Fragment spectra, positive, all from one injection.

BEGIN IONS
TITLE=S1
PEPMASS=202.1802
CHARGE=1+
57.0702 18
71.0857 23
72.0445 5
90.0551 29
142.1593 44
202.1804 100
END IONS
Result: C11H24NO2+; most likely C11H23NO2 as [M+H]+. No structure assigned. Retention time: 13.9 min.
Fragment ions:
  202.1804 C11H24NO2+ (precursor)
  142.1593 C9H20N+
  90.0551 C3H8NO2+
  72.0445 C3H6NO+
  71.0857 C5H11+
  57.0702 C4H9+

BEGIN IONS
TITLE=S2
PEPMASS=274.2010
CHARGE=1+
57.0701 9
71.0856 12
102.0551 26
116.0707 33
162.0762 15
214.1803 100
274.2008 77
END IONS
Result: Composition C14H28NO4+; not identified further. Class: Carboxylic acids and derivatives. Retention time: 13.9 min.
Fragment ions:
  274.2008 C14H28NO4+ (precursor)
  214.1803 C12H24NO2+
  162.0762 C6H12NO4+
  116.0707 C5H10NO2+
  102.0551 C4H8NO2+
  71.0856 C5H11+
  57.0701 C4H9+

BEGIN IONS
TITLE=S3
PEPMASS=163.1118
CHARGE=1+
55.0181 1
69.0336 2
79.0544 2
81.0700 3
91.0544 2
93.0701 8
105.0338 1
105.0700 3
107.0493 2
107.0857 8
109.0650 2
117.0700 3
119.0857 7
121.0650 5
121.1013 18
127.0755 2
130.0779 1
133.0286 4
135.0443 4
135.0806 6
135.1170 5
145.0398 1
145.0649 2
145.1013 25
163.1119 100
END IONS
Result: Composition C11H15O+; not identified further. Retention time: 13.9 min.
Fragment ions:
  163.1119 C11H15O+ (precursor)
  145.1013 C11H13+
  135.1170 C10H15+
  135.0806 C9H11O+
  121.1013 C9H13+
  121.0650 C8H9O+
  119.0857 C9H11+
  117.0700 C9H9+
  109.0650 C7H9O+
  107.0857 C8H11+
  107.0493 C7H7O+
  105.0700 C8H9+
  105.0338 C7H5O+
  93.0701 C7H9+
  91.0544 C7H7+
  81.0700 C6H9+
  79.0544 C6H7+
  69.0336 C4H5O+
  55.0181 C3H3O+

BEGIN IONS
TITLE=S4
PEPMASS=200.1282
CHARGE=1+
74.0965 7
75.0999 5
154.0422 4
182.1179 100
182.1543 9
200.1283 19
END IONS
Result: C10H18NO3+; most likely C10H17NO3 as [M+H]+. No structure assigned. Retention time: 14.0 min.
Fragment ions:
  200.1283 C10H18NO3+ (precursor)
  182.1179 C10H16NO2+
  74.0965 C4H12N+

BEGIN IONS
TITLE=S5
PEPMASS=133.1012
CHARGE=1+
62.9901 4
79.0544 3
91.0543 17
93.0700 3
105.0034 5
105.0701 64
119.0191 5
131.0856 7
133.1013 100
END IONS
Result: Composition C10H13+; not identified further. Retention time: 14.0 min.
Fragment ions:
  133.1013 C10H13+ (precursor)
  105.0701 C8H9+
  93.0700 C7H9+
  91.0543 C7H7+
  79.0544 C6H7+

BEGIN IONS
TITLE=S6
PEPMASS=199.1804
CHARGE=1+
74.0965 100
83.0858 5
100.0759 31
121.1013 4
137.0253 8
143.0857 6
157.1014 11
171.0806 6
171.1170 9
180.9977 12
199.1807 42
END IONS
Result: C11H23N2O+; most likely C11H22N2O as [M+H]+. No structure assigned. Retention time: 14.2 min.
Chance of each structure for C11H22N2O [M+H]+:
  3-cyclohexyl-1,1-diethylurea, CCN(CC)C(=O)NC1CCCCC1, p=0.27
  something else, p=0.73
Fragment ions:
  199.1807 C11H23N2O+ (precursor)
  121.1013 C9H13+
  100.0759 C5H10NO+
  83.0858 C6H11+
  74.0965 C4H12N+

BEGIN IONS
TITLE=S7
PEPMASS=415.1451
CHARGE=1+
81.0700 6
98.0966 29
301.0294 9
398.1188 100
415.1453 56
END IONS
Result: [M+H]+ of C17H20F6N2O3: flecainide, O=C(NCC1CCCCN1)c1cc(OCC(F)(F)F)ccc1OCC(F)(F)F. Class: Benzene and substituted derivatives. Retention time: 14.2 min.
Chance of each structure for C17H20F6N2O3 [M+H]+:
  flecainide, O=C(NCC1CCCCN1)c1cc(OCC(F)(F)F)ccc1OCC(F)(F)F, p=0.95
  something else, p=0.05
Fragment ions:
  415.1453 C17H21F6N2O3+ (precursor)
  398.1188 C17H18F6NO3+
  301.0294 C11H7F6O3+ from *C(=O)c1cc(OCC(F)(F)F)ccc1OCC(F)(F)F
  98.0966 C6H12N+ from *CC1CCCCN1
  81.0700 C6H9+

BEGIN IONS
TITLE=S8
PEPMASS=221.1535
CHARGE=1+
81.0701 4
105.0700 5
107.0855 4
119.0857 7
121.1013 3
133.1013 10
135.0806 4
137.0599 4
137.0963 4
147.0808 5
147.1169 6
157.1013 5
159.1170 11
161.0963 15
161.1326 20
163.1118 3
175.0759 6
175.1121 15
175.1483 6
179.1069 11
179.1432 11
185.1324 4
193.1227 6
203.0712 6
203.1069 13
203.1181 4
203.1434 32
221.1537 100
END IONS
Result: Composition C14H21O2+; not identified further. Retention time: 14.2 min.
Fragment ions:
  221.1537 C14H21O2+ (precursor)
  203.1434 C14H19O+
  193.1227 C12H17O2+
  185.1324 C14H17+
  179.1432 C12H19O+
  179.1069 C11H15O2+
  175.1483 C13H19+
  175.1121 C12H15O+
  163.1118 C11H15O+
  161.1326 C12H17+
  161.0963 C11H13O+
  159.1170 C12H15+
  157.1013 C12H13+
  147.1169 C11H15+
  147.0808 C10H11O+
  137.0963 C9H13O+
  137.0599 C8H9O2+
  135.0806 C9H11O+
  133.1013 C10H13+
  121.1013 C9H13+
  119.0857 C9H11+
  107.0855 C8H11+
  105.0700 C8H9+
  81.0701 C6H9+

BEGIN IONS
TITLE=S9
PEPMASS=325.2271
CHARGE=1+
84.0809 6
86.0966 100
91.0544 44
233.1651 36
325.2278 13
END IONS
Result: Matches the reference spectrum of Denatonium. Formula C21H29N2O, ion [M]+, structure c1ccc(C)c(NC(=O)C[N+](CC)(CC)Cc2ccccc2)c1C. Regioisomers cannot be ruled out by MS2. (Organic acids and derivatives > Carboxylic acids and derivatives). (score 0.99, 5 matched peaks). Retention time: 14.3 min.
Fragment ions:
  325.2278 C21H29N2O+ (precursor)
  233.1651 C14H21N2O+
  91.0544 C7H7+ benzyl/tropylium
  86.0966 C5H12N+
  84.0809 C5H10N+

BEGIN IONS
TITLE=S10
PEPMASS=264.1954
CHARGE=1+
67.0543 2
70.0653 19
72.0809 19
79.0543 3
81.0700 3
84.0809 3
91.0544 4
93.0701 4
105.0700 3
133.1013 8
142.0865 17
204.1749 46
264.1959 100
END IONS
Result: Composition C16H26NO2+; not identified further. Retention time: 14.3 min.
Fragment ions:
  264.1959 C16H26NO2+ (precursor)
  204.1749 C14H22N+
  142.0865 C7H12NO2+
  133.1013 C10H13+
  105.0700 C8H9+
  93.0701 C7H9+
  91.0544 C7H7+
  84.0809 C5H10N+
  81.0700 C6H9+
  79.0543 C6H7+
  72.0809 C4H10N+
  70.0653 C4H8N+
  67.0543 C5H7+

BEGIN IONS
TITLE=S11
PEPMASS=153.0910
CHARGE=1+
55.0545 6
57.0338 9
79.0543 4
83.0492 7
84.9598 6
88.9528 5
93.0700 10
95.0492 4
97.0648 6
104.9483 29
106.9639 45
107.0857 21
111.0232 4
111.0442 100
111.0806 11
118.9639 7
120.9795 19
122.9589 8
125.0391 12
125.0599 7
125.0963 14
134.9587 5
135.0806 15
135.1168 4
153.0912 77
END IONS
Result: Composition C9H13O2+; not identified further. Retention time: 14.4 min.
Fragment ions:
  153.0912 C9H13O2+ (precursor)
  135.0806 C9H11O+
  125.0963 C8H13O+
  125.0599 C7H9O2+
  111.0806 C7H11O+
  111.0442 C6H7O2+
  107.0857 C8H11+
  97.0648 C6H9O+
  95.0492 C6H7O+
  93.0700 C7H9+
  83.0492 C5H7O+
  79.0543 C6H7+
  57.0338 C3H5O+
  55.0545 C4H7+

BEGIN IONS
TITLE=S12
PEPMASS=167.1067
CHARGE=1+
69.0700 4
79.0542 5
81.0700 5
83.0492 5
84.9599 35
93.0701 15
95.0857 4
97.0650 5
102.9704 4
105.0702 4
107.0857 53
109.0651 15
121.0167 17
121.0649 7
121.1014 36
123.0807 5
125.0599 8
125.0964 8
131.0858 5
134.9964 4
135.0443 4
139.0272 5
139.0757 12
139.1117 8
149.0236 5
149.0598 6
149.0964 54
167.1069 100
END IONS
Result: Composition C10H15O2+; not identified further. Retention time: 14.4 min.
Fragment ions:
  167.1069 C10H15O2+ (precursor)
  149.0964 C10H13O+
  139.1117 C9H15O+
  139.0757 C8H11O2+
  131.0858 C10H11+
  125.0964 C8H13O+
  125.0599 C7H9O2+
  123.0807 C8H11O+
  121.1014 C9H13+
  121.0649 C8H9O+
  109.0651 C7H9O+
  107.0857 C8H11+
  105.0702 C8H9+
  97.0650 C6H9O+
  95.0857 C7H11+
  93.0701 C7H9+
  83.0492 C5H7O+
  81.0700 C6H9+
  79.0542 C6H7+
  69.0700 C5H9+

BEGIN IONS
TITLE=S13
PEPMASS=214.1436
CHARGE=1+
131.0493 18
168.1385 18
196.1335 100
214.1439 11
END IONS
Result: C11H20NO3+; most likely C11H19NO3 as [M+H]+. No structure assigned. Retention time: 14.5 min.
Chance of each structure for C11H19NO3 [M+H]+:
  CNC(=O)C1CCC(C)(C(=O)O)C1(C)C, p=0.10
  CNC(=O)C1(C)CCC(C(=O)O)C1(C)C, p=0.04
  something else, p=0.86
Fragment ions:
  214.1439 C11H20NO3+ (precursor)
  196.1335 C11H18NO2+
  168.1385 C10H18NO+

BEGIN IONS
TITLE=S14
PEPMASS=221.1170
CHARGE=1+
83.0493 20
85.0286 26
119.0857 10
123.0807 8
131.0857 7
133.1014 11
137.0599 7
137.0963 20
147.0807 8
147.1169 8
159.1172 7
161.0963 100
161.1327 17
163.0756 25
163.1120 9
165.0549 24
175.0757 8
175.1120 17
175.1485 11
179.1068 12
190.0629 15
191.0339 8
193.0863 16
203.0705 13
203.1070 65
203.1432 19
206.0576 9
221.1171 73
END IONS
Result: Composition C13H17O3+; not identified further. Retention time: 14.5 min.
Fragment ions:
  221.1171 C13H17O3+ (precursor)
  203.1070 C13H15O2+
  193.0863 C11H13O3+
  179.1068 C11H15O2+
  175.1120 C12H15O+
  175.0757 C11H11O2+
  165.0549 C9H9O3+
  163.1120 C11H15O+
  163.0756 C10H11O2+
  161.0963 C11H13O+
  159.1172 C12H15+
  147.1169 C11H15+
  147.0807 C10H11O+
  137.0963 C9H13O+
  137.0599 C8H9O2+
  133.1014 C10H13+
  131.0857 C10H11+
  123.0807 C8H11O+
  119.0857 C9H11+
  85.0286 C4H5O2+
  83.0493 C5H7O+

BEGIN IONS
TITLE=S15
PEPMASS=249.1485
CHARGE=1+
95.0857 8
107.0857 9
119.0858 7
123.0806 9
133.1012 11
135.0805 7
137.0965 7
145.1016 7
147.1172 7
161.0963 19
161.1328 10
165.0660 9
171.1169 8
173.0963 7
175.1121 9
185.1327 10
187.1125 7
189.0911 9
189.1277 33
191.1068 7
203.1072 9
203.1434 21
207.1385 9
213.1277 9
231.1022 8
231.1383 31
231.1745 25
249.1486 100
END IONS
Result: C15H21O3+; most likely C15H20O3 as [M+H]+. No structure assigned. Class: Prenol lipids. Retention time: 14.7 min.
Fragment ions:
  249.1486 C15H21O3+ (precursor)
  231.1383 C15H19O2+
  213.1277 C15H17O+
  207.1385 C13H19O2+
  203.1434 C14H19O+
  203.1072 C13H15O2+
  191.1068 C12H15O2+
  189.1277 C13H17O+
  189.0911 C12H13O2+
  187.1125 C13H15O+
  185.1327 C14H17+
  175.1121 C12H15O+
  173.0963 C12H13O+
  171.1169 C13H15+
  161.1328 C12H17+
  161.0963 C11H13O+
  147.1172 C11H15+
  145.1016 C11H13+
  137.0965 C9H13O+
  135.0805 C9H11O+
  133.1012 C10H13+
  123.0806 C8H11O+
  119.0858 C9H11+
  107.0857 C8H11+
  95.0857 C7H11+

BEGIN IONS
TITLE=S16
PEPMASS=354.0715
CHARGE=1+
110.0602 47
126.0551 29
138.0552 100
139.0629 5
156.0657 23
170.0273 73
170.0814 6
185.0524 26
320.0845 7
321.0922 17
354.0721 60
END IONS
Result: C15H13F2N3O3S, seen as [M+H]+. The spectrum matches 4'-O-Demethyl pantoprazole sulfide, COc1c(CSc2nc3ccc(OC(F)F)cc3[nH]2)[nH]ccc1=O (MSI level 2). Retention time: 14.7 min.
Fragment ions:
  354.0721 C15H14F2N3O3S+ (precursor)
  321.0922 C15H13F2N3O3+•
  320.0845 C15H12F2N3O3+
  185.0524 C8H7F2N2O+ from *c1nc2ccc(OC(F)F)cc2[nH]1
  170.0273 C7H8NO2S+ from *SCc1[nH]ccc(=O)c1OC
  138.0552 C7H8NO2+ from *Cc1[nH]ccc(=O)c1OC
  126.0551 C6H8NO2+ from *c1[nH]ccc(=O)c1OC
  110.0602 C6H8NO+

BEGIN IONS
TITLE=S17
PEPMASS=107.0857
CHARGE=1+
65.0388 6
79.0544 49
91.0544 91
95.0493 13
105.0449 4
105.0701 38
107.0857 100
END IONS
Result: Composition C8H11+; not identified further. Retention time: 14.8 min.
Chance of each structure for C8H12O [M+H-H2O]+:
  2,5-dimethylcyclohexa-2,4-dien-1-ol, CC1=CC=C(C)C(O)C1, p=0.07
  1,5-dimethylcyclohexa-2,4-dien-1-ol, CC1=CC=CC(C)(O)C1, p=0.06
  1,4-dimethylcyclohexa-2,4-dien-1-ol, CC1=CCC(C)(O)C=C1, p=0.05
  something else, p=0.82
Fragment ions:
  107.0857 C8H11+ (precursor)
  91.0544 C7H7+
  79.0544 C6H7+
  65.0388 C5H5+

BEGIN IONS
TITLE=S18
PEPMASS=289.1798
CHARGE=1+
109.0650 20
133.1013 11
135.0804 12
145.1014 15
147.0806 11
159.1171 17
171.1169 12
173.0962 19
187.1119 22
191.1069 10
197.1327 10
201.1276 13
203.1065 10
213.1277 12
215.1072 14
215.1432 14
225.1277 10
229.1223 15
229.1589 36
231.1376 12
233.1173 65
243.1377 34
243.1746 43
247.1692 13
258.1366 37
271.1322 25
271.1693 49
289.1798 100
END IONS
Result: Composition C18H25O3+; not identified further. Retention time: 14.8 min.
Fragment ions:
  289.1798 C18H25O3+ (precursor)
  271.1693 C18H23O2+
  247.1692 C16H23O2+
  243.1746 C17H23O+
  243.1377 C16H19O2+
  233.1173 C14H17O3+
  231.1376 C15H19O2+
  229.1589 C16H21O+
  229.1223 C15H17O2+
  225.1277 C16H17O+
  215.1432 C15H19O+
  215.1072 C14H15O2+
  213.1277 C15H17O+
  203.1065 C13H15O2+
  201.1276 C14H17O+
  197.1327 C15H17+
  191.1069 C12H15O2+
  187.1119 C13H15O+
  173.0962 C12H13O+
  171.1169 C13H15+
  159.1171 C12H15+
  147.0806 C10H11O+
  145.1014 C11H13+
  135.0804 C9H11O+
  133.1013 C10H13+
  109.0650 C7H9O+

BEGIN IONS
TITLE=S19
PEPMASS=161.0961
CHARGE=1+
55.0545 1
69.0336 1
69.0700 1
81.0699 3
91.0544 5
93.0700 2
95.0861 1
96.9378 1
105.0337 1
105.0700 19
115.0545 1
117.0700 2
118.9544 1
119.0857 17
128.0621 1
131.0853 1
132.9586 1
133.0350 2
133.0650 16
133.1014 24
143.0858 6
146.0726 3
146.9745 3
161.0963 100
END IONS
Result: Composition C11H13O+; not identified further. Retention time: 14.8 min.
Fragment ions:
  161.0963 C11H13O+ (precursor)
  146.0726 C10H10O+•
  143.0858 C11H11+
  133.1014 C10H13+
  133.0650 C9H9O+
  131.0853 C10H11+
  119.0857 C9H11+
  117.0700 C9H9+
  115.0545 C9H7+
  105.0700 C8H9+
  105.0337 C7H5O+
  95.0861 C7H11+
  93.0700 C7H9+
  91.0544 C7H7+
  81.0699 C6H9+
  69.0700 C5H9+
  69.0336 C4H5O+
  55.0545 C4H7+

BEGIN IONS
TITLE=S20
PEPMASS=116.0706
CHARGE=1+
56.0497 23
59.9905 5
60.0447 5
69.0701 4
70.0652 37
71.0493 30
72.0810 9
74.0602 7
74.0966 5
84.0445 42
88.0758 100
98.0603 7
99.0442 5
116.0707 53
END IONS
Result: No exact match. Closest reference: 5-aminolevulinic acid, NCC(=O)CCC(=O)O ([M+H-H2O]+ 114.0550), shifted by +2.0157 (+H2). Ion formula C5H10NO2+. The link is tentative. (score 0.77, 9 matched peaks). Retention time: 14.8 min.
Fragment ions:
  116.0707 C5H10NO2+ (precursor)
  99.0442 C5H7O2+
  98.0603 C5H8NO+
  88.0758 C4H10NO+
  84.0445 C4H6NO+
  74.0602 C3H8NO+
  71.0493 C4H7O+
  70.0652 C4H8N+
  60.0447 C2H6NO+
  56.0497 C3H6N+

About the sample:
Instrument: Q Exactive HF
Extract: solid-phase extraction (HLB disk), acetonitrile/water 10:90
Method: LC-HRMS Q Exactive HF, positive mode
Setting: river, Luxembourg monitoring
Material: river surface water
Dataset: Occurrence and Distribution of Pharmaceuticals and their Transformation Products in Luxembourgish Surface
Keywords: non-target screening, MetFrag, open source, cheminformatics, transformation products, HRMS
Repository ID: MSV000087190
